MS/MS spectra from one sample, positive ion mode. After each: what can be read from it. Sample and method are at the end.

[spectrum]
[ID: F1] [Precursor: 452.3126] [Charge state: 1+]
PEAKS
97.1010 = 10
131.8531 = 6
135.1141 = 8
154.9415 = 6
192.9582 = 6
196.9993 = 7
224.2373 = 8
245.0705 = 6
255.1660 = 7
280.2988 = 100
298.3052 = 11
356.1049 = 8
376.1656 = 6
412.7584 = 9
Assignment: Ion formula C22H47NO6P+; adduct and structure open. Confidence 0.91. Observed at 7.1 min.
Peak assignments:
  280.2988 C19H38N+
  224.2373 C15H30N+
  97.1010 C7H13+

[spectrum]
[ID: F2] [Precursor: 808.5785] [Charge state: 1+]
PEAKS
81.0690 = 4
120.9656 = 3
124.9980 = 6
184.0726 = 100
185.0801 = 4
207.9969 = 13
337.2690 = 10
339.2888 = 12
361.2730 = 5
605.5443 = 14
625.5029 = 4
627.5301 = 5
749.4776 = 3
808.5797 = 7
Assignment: Ion formula C44H84NNaO8P+; adduct and structure open. Likely class: Glycerophospholipids. Another ion of the same compound would help confirm this. Confidence 0.91. Observed at 7.8 min.
Peak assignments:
  808.5797 C44H84NNaO8P+ (precursor)
  605.5443 C37H74NaO4+
  361.2730 C23H37O3+
  339.2888 C21H39O3+
  337.2690 C19H38NaO3+
  207.9969 C3H8NNaO6P+
  185.0801 C9H13O4+
  81.0690 C6H9+

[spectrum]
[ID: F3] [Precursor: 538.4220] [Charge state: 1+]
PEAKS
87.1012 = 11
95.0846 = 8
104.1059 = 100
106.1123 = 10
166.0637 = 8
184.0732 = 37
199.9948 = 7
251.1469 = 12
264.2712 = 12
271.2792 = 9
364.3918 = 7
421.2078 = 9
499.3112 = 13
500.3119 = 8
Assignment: C28H61NO6P+; most likely C28H60NO6P as [M+H]+. No structure assigned. Likely class: Glycerophospholipids. Confidence 0.91. Observed at 8.4 min.
Peak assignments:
  364.3918 C25H50N+
  104.1059 C5H14NO+
  95.0846 C7H11+

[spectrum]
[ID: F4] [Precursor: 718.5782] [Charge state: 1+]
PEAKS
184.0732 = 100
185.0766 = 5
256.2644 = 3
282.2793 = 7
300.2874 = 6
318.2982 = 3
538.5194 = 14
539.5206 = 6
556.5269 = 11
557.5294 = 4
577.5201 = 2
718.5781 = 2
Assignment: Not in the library, but it fragments like HexCer 36:0;O4 offset by -44.0262 = -C2H4O. 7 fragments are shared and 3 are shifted. So [M+H]+ of C40H79NO9. Treat the relationship as a lead only. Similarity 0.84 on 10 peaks. Observed at 10.5 min.
Peak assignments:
  718.5781 C40H80NO9+ (precursor)
  538.5194 C34H68NO3+
  318.2982 C18H40NO3+
  300.2874 C18H38NO2+
  282.2793 C18H36NO+

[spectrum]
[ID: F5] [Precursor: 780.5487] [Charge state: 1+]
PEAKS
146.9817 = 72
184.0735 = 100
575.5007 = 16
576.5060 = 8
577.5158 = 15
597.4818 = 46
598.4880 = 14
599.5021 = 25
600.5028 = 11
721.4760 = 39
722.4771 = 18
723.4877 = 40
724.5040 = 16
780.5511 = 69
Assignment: Ion formula C42H80NNaO8P+; adduct and structure open. Likely class: Glycerophospholipids. Confidence 0.98. Observed at 11.2 min.
Peak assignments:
  780.5511 C42H80NNaO8P+ (precursor)
  721.4760 C39H71NaO8P+ (loss of C3H9N)
  599.5021 C39H67O4+
  146.9817 C2H5NaO4P+

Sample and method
Source: Homo sapiens
Acquired on: maXis
Extract: ethyl acetate and methanol
Material: sputum
Clinical group: cystic fibrosis
Method: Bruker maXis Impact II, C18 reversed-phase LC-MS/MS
Study: Longitudinal CF Sputum Samples
Keywords: Cystic Fibrosis
